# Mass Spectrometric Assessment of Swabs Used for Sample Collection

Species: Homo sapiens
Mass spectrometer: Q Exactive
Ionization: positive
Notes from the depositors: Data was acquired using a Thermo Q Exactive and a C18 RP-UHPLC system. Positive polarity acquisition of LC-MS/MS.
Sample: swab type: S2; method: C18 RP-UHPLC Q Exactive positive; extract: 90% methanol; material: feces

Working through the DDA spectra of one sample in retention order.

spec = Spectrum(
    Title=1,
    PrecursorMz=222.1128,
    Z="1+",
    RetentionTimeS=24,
    ions={55.055: (5, "C4H7+"), 56.965: 3, 83.049: (3, "C5H7O+"), 87.044: (45, "C4H7O2+"), 101.060: (10, "C5H9O2+"), 109.029: (4, "C6H5O2+"), 123.092: 10, 136.076: (58, "C8H10NO+ (C4H6O2 lost)"), 163.039: (10, "C9H7O3+ (C3H9N lost)"), 167.070: (3, "C9H11O3+ (C3H5N lost)"), 176.071: (6, "C10H10NO2+ (C2H6O lost)"), 177.054: 3, 204.103: (7, "C12H14NO2+ (H2O lost)"), 222.113: (100, "precursor")}
)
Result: Best ion formula, uncertain: C12H16NO3+.

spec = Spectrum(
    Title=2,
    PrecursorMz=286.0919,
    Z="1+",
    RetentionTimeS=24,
    ions={70.066: (6, "C4H8N+"), 85.029: (7, "C4H5O2+"), 87.044: (7, "C4H7O2+"), 97.029: (5, "C5H5O2+"), 101.060: (8, "C5H9O2+"), 106.029: (16, "C6H4NO+"), 124.040: (100, "C6H6NO2+"), 128.071: (7, "C6H10NO2+"), 168.077: 8, 228.124: 9, 250.071: (9, "C12H12NO5+ (2 H2O lost)"), 268.081: (5, "C12H14NO6+ (H2O lost)"), 268.130: 9, 286.093: (51, "precursor")}
)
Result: Composition C12H16NO7+; not identified further.

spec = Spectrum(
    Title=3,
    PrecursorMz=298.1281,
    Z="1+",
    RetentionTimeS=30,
    ions={70.066: (23, "C4H8N+"), 72.081: (17, "C4H10N+"), 84.081: (15, "C5H10N+"), 87.044: (23, "C4H7O2+"), 101.060: (16, "C5H9O2+"), 120.081: (16, "C8H10N+"), 179.083: 17, 180.029: (19, "C8H6NO4+"), 234.113: (19, "C13H16NO3+ (CH2O2 + H2O lost)"), 262.109: (20, "C14H16NO4+ (2 H2O lost)"), 280.087: 11, 280.119: (34, "C14H18NO5+ (H2O lost)"), 280.154: 16, 298.130: (100, "precursor")}
)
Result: Best ion formula, uncertain: C14H20NO6+.

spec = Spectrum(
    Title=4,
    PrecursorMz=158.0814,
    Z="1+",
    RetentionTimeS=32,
    ions={84.045: (27, "C4H6NO+ (C3H6O2 lost)"), 97.029: (6, "C5H5O2+ (C2H7NO lost)"), 98.060: (4, "C5H8NO+ (C2H4O2 lost)"), 112.076: (91, "C6H10NO+ (CH2O2 lost)"), 112.112: 4, 113.079: 4, 130.086: (6, "C6H12NO2+ (CO lost)"), 140.070: (4, "C7H10NO2+ (H2O lost)"), 158.081: (100, "precursor")}
)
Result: Composition C7H12NO3+; not identified further. Class: Carboxylic acids and derivatives.
Chance of each structure: 2-(ethylamino)pentanedioic acid, CCNC(CCC(=O)O)C(=O)O as [M+H-H2O]+ (10%); 1-ethyl-5-oxopyrrolidine-2-carboxylic acid, CCN1C(=O)CCC1C(=O)O as [M+H]+ (6%); not listed (84%)

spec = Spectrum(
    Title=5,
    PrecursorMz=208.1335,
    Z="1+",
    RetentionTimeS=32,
    ions={55.055: (17, "C4H7+"), 83.049: (9, "C5H7O+"), 87.044: (4, "C4H7O2+"), 101.060: (34, "C5H9O2+"), 108.081: (83, "C7H10N+"), 122.060: (3, "C7H8NO+ (C5H10O lost)"), 149.060: (5, "C9H9O2+ (C3H9N lost)"), 162.092: (7, "C10H12NO+ (C2H6O lost)"), 208.134: (100, "precursor")}
)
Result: Composition C12H18NO2+; not identified further.

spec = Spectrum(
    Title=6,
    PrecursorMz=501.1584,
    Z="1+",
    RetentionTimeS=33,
    ions={127.037: (1, "C4H8NaO3+"), 206.056: (11, "C9H11NaO4+•"), 206.093: 2, 207.063: (4, "C9H12NaO4+"), 215.052: 1, 229.068: 3, 317.085: (25, "C11H18NaO9+"), 369.115: (4, "C15H22NaO9+"), 501.158: (100, "precursor")}
)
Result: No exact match. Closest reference: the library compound, COc1cc(OC2OC(COC3OCC(O)(CO)C3O)C(O)C(O)C2O)cc(OC)c1O ([M+Na]+ 487.1422), shifted by +14.0157 (+CH2). Formula C20H30O13, [M+Na]+. The scaffold is a hypothesis.

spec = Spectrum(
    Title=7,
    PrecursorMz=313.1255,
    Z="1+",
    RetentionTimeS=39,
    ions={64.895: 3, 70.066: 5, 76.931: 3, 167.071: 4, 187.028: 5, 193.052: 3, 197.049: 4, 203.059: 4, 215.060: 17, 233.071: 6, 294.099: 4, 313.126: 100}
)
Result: Not annotated.

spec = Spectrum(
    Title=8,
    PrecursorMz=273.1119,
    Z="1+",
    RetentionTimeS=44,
    ions={95.049: (11, "C6H7O+"), 121.065: (28, "C8H9O+"), 123.044: (14, "C7H7O2+"), 128.107: 16, 137.060: (10, "C8H9O2+"), 149.060: (71, "C9H9O2+"), 151.076: (43, "C9H11O2+"), 153.071: (25, "C12H9+"), 181.065: (84, "C13H9O+ (C3H8O3 lost)"), 195.081: (18, "C14H11O+ (C2H6O3 lost)"), 198.068: (11, "C13H10O2+•"), 209.061: (22, "C14H9O2+ (C2H8O2 lost)"), 213.091: (100, "C14H13O2+ (C2H4O2 lost)"), 241.086: (75, "C15H13O3+ (CH4O lost)")}
)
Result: Ion C16H17O4+, likely [M+H]+ of C16H16O4; structure open. Class: Stilbenes.
Chance of each structure for C16H16O4 [M+H]+: 3,3'-dimethoxystilbene-4,4'-diol, COc1cc(C=Cc2ccc(O)c(OC)c2)ccc1O (9%); COc1ccc(C=Cc2ccc(OC)c(O)c2)cc1O (7%); not listed (84%)

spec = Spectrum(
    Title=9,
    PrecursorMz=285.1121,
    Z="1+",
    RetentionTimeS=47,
    ions={70.066: 6, 89.060: 34, 105.034: (5, "C7H5O+"), 105.070: (5, "C8H9+"), 133.086: 28, 142.136: 5, 161.060: (27, "C10H9O2+"), 167.071: (8, "C9H11O3+"), 221.060: (9, "C15H9O2+ (C2H8O2 lost)"), 225.091: (65, "C15H13O2+ (C2H4O2 lost)"), 239.148: 22, 253.087: (100, "C16H13O3+ (CH4O lost)"), 254.093: 7, 267.120: 7}
)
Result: Composition C17H17O4+; not identified further.

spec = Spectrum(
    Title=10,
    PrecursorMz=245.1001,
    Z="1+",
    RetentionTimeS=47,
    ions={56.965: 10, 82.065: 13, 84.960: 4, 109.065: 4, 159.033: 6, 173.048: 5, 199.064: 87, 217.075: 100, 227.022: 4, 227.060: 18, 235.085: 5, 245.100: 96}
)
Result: Unknown.

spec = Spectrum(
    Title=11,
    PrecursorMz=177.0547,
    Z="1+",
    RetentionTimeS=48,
    ions={56.965: 2, 89.060: 12, 91.054: (3, "C7H7+ (C3H2O3 lost)"), 93.070: (3, "C7H9+ (C3O3 lost)"), 118.046: 3, 121.065: (4, "C8H9O+ (C2O2 lost)"), 131.085: 5, 135.044: (3, "C8H7O2+ (C2H2O lost)"), 149.060: (26, "C9H9O2+ (CO lost)"), 149.097: 3, 151.039: (3, "C8H7O3+ (C2H2 lost)"), 162.031: (29, "C9H6O3+•"), 172.953: 5, 177.055: (100, "precursor")}
)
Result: Composition C10H9O3+; not identified further.

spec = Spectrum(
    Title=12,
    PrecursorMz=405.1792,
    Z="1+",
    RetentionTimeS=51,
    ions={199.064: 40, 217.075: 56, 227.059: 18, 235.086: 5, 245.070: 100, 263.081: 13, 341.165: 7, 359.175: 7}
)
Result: Unassigned.

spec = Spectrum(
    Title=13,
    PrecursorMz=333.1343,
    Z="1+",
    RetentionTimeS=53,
    ions={84.081: 5, 86.097: 6, 123.044: (7, "C7H7O2+"), 137.060: (100, "C8H9O2+"), 167.071: (91, "C9H11O3+"), 199.064: 9, 217.076: 11, 232.085: 6, 259.115: 8}
)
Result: Composition C18H21O6+; not identified further.

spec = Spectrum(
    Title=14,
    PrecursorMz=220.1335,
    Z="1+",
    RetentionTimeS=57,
    ions={55.055: (4, "C4H7+"), 56.965: 4, 83.049: (4, "C5H7O+"), 87.044: (18, "C4H7O2+"), 101.060: (4, "C5H9O2+"), 120.081: (34, "C8H10N+"), 121.065: (4, "C8H9O+ (C5H9NO lost)"), 123.042: 3, 134.096: (24, "C9H12N+ (C4H6O2 lost)"), 135.043: (3, "C8H7O2+ (C5H11N lost)"), 135.081: (5, "C9H11O+ (C4H7NO lost)"), 147.044: (4, "C9H7O2+ (C4H11N lost)"), 161.060: (12, "C10H9O2+ (C3H9N lost)"), 220.133: (100, "precursor")}
)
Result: Composition C13H18NO2+; not identified further.

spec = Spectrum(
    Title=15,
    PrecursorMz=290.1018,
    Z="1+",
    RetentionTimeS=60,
    ions={70.066: (6, "C4H8N+"), 95.049: (5, "C6H7O+"), 119.049: (11, "C8H7O+"), 123.044: (41, "C7H7O2+"), 126.055: (100, "C6H8NO2+"), 135.042: 5, 139.039: (34, "C7H7O3+"), 144.102: 6, 147.044: (24, "C9H7O2+"), 165.055: (29, "C9H9O3+"), 231.086: 7, 245.046: (7, "C13H9O5+ (C2H7N lost)"), 258.980: 5, 290.102: (47, "precursor")}
)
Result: Ion C15H16NO5+, likely [M+H]+ of C15H15NO5; structure open.
Chance of each structure for C15H15NO5 [M+H]+: Cc1c(O)c(=O)ccn1C(Cc1ccc(O)cc1)C(=O)O (30%); Cc1cc(O)cc(=O)n1C(Cc1ccc(O)cc1)C(=O)O (in silico) (8%); not listed (62%)

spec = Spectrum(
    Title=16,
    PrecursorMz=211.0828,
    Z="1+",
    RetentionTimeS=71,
    ions={56.965: 6, 69.070: (4, "C5H9+"), 83.061: (2, "C4H7N2+"), 96.045: (43, "C5H6NO+"), 97.048: 4, 126.066: (15, "C5H8N3O+ (C3H3NO2 lost)"), 137.059: 3, 151.075: 3, 154.061: (33, "C6H8N3O2+ (C2H3NO lost)"), 167.070: 3, 185.049: 19, 196.059: 4, 203.059: 19, 211.082: (100, "precursor")}
)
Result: Ion C8H11N4O3+, likely [M+H]+ of C8H10N4O3; structure open. Class: Imidazopyrimidines.
Chance of each structure for C8H10N4O3 [M+H]+: 1,3,7-trimethyluric acid, Cn1c(=O)c2c(nc(O)n2C)n(C)c1=O (14%); 1,7,9-trimethyl-3H-purine-2,6,8-trione, Cn1c(=O)[nH]c2c(c1=O)n(C)c(=O)n2C (8%); 1,3,9-trimethyluric acid, Cn1c(=O)c2[nH]c(=O)n(C)c2n(C)c1=O (6%); not listed (72%)

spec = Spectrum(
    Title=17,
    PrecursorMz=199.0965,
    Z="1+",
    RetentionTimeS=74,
    ions={74.097: 25, 91.054: (12, "C7H7+"), 93.070: (24, "C7H9+"), 95.049: (57, "C6H7O+"), 109.065: (10, "C7H9O+ (C3H6O3 lost)"), 121.065: (27, "C8H9O+ (C2H6O3 lost)"), 135.081: (10, "C9H11O+ (CH2O2 + H2O lost)"), 139.076: (9, "C8H11O2+ (C2H4O2 lost)"), 140.047: (15, "C7H8O3+•"), 153.091: (15, "C9H13O2+ (CH2O2 lost)"), 154.087: 12, 166.063: (11, "C9H10O3+•"), 181.086: (100, "C10H13O3+ (H2O lost)"), 199.096: (17, "precursor")}
)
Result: Ion C10H15O4+, likely [M+H]+ of C10H14O4; structure open.

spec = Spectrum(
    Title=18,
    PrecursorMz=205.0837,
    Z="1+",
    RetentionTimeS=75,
    ions={105.070: (4, "C8H9+"), 117.070: (4, "C9H9+ (CH5NaO3 lost)"), 145.065: (13, "C10H9O+ (H5NaO2 lost)"), 147.042: (98, "C7H8NaO2+ (C3H6O lost)"), 173.061: 10, 190.063: 4, 205.084: (100, "precursor")}
)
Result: Composition C10H14NaO3+; not identified further.
Chance of each structure for C10H14O3 [M+Na]+: 2,2,6-trimethyl-7,7a-dihydro-3aH-1,3-benzodioxol-4-one, CC1=CC(=O)C2OC(C)(C)OC2C1 (8%); 2,2-dimethyl-4,4a,8,8a-tetrahydro-1,3-benzodioxin-5-one, CC1(C)OCC2C(=O)C=CCC2O1 (5%); 2,2,3a-trimethyl-4,7a-dihydro-1,3-benzodioxol-5-one, CC1(C)OC2C=CC(=O)CC2(C)O1 (4%); 2,2,7a-trimethyl-3a,4-dihydro-1,3-benzodioxol-5-one, CC1(C)OC2CC(=O)C=CC2(C)O1 (4%); not listed (79%)

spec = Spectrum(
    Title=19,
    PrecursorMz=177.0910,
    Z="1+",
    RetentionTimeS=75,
    ions={56.965: 20, 91.054: (29, "C7H7+ (C4H6O2 lost)"), 93.070: (21, "C7H9+ (C4H4O2 lost)"), 105.070: (20, "C8H9+ (C3H4O2 lost)"), 107.086: (24, "C8H11+ (C3H2O2 lost)"), 121.101: (30, "C9H13+ (C2O2 lost)"), 131.086: (90, "C10H11+ (CH2O2 lost)"), 133.101: (17, "C10H13+ (CO2 lost)"), 135.081: (25, "C9H11O+ (C2H2O lost)"), 149.060: (22, "C9H9O2+ (C2H4 lost)"), 149.096: (62, "C10H13O+ (CO lost)"), 159.080: (22, "C11H11O+ (H2O lost)"), 172.953: 27, 177.091: (100, "precursor")}
)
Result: Composition C11H13O2+; not identified further.

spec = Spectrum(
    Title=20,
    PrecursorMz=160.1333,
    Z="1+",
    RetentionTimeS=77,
    ions={56.965: 14, 60.045: (27, "C2H6NO+"), 71.086: (31, "C5H11+ (C3H7NO2 lost)"), 72.938: 19, 99.081: (18, "C6H11O+ (C2H7NO lost)"), 105.070: 31, 113.964: 62, 114.128: (34, "C7H16N+ (CH2O2 lost)"), 119.086: 14, 130.123: (100, "C7H16NO+ (CH2O lost)"), 131.975: 38, 133.065: 20, 142.123: (62, "C8H16NO+ (H2O lost)"), 160.133: (58, "precursor")}
)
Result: Composition C8H18NO2+; not identified further.

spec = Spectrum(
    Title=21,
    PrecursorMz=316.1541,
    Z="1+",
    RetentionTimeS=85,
    ions={85.065: (9, "C5H9O+"), 99.044: (6, "C5H7O2+"), 102.091: (6, "C5H12NO+"), 115.039: (7, "C5H7O3+"), 123.117: (7, "C9H15+"), 159.066: (27, "C7H11O4+"), 176.092: (33, "C7H14NO4+"), 216.103: (9, "C13H14NO2+"), 216.123: (100, "C10H18NO4+"), 316.154: (28, "precursor")}
)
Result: Composition C18H22NO4+; not identified further.

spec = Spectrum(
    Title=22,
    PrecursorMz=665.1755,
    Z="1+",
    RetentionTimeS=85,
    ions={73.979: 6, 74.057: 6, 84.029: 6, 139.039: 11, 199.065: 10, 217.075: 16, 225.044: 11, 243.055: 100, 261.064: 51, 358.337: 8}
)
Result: No annotation.

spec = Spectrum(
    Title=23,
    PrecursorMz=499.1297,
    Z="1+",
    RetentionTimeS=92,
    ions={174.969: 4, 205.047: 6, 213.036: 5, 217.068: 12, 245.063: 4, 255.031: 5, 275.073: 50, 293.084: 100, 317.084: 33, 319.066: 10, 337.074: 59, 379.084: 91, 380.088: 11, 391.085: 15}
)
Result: No annotation.

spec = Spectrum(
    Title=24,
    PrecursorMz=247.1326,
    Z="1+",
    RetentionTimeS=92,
    ions={105.070: (42, "C8H9+"), 109.065: (29, "C7H9O+"), 119.086: (28, "C9H11+"), 123.081: (30, "C8H11O+"), 145.101: (32, "C11H13+"), 156.081: 32, 157.102: (28, "C12H13+ (C3H6O3 lost)"), 159.117: (30, "C12H15+ (C3H4O3 lost)"), 165.091: (29, "C10H13O2+ (C5H6O lost)"), 187.112: (29, "C13H15O+ (C2H4O2 lost)"), 199.112: (29, "C14H15O+ (CH4O2 lost)"), 201.128: (38, "C14H17O+ (CH2O2 lost)"), 229.122: (31, "C15H17O2+ (H2O lost)"), 247.133: (100, "precursor")}
)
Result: Composition C15H19O3+; not identified further.

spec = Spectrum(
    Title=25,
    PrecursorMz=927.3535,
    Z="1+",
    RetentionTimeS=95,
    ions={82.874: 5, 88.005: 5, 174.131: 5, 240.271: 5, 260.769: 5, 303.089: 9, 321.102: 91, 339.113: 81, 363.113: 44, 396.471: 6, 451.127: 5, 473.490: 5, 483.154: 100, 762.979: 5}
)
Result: No confident match or formula.

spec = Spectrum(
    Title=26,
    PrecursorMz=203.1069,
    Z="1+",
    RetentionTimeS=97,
    ions={55.055: (22, "C4H7+"), 69.034: (94, "C4H5O+"), 105.070: (100, "C8H9+ (C5H6O2 lost)"), 119.086: (40, "C9H11+ (C4H4O2 lost)"), 121.065: (31, "C8H9O+ (C5H6O lost)"), 133.101: (30, "C10H13+ (C3H2O2 lost)"), 142.078: (23, "C11H10+•"), 147.117: (42, "C11H15+ (C2O2 lost)"), 157.101: (44, "C12H13+ (CH2O2 lost)"), 161.096: (72, "C11H13O+ (C2H2O lost)"), 173.096: (24, "C12H13O+ (CH2O lost)"), 175.112: (72, "C12H15O+ (CO lost)"), 185.097: (35, "C13H13O+ (H2O lost)"), 203.107: (91, "precursor")}
)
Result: Composition C13H15O2+; not identified further.

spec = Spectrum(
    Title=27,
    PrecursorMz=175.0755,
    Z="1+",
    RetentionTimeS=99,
    ions={69.034: (6, "C4H5O+"), 91.054: (32, "C7H7+ (C4H4O2 lost)"), 105.070: (10, "C8H9+ (C3H2O2 lost)"), 116.062: (7, "C9H8+•"), 119.086: (35, "C9H11+ (C2O2 lost)"), 129.070: (13, "C10H9+ (CH2O2 lost)"), 131.086: (7, "C10H11+ (CO2 lost)"), 132.958: 16, 133.065: (8, "C9H9O+ (C2H2O lost)"), 133.101: 7, 147.081: (17, "C10H11O+ (CO lost)"), 147.117: 8, 160.088: 6, 175.076: (100, "precursor")}
)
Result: Composition C11H11O2+; not identified further. Class: Coumarins and derivatives.

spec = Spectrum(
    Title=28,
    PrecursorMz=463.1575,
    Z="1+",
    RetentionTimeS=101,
    ions={85.028: (6, "C4H5O2+"), 85.897: 4, 200.071: 5, 205.048: (100, "C9H10NaO4+"), 206.051: 5, 266.077: (25, "C11H15NaO6+•"), 268.998: 5, 463.160: (100, "precursor")}
)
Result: Ion C21H28NaO10+, likely [M+Na]+ of C21H28O10; structure open.
Chance of each structure for C21H28O10 [M+Na]+: COc1cc(C(O)C(CO)Oc2c(OC)cc(C(O)C(O)CO)cc2OC)ccc1O (21%); not listed (79%)

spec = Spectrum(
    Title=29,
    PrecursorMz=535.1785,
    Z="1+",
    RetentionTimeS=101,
    ions={50.923: 4, 148.066: 5, 373.126: (40, "C18H22NaO7+"), 405.385: 5, 535.180: (100, "precursor")}
)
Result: Composition C24H32NaO12+; not identified further.

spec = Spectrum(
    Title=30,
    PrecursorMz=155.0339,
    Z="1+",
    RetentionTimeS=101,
    ions={68.998: (6, "C3HO2+ (C4H6O2 lost)"), 72.938: 8, 95.049: 9, 97.065: 4, 99.044: (6, "C5H7O2+ (C2O2 lost)"), 109.029: (11, "C6H5O2+ (CH2O2 lost)"), 109.065: 6, 112.016: (10, "C5H4O3+•"), 113.964: 14, 123.044: 5, 127.039: (100, "C6H7O3+ (CO lost)"), 131.975: 8, 140.047: 15, 155.034: (40, "precursor")}
)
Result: Composition C7H7O4+; not identified further. Possibly formed in the source.
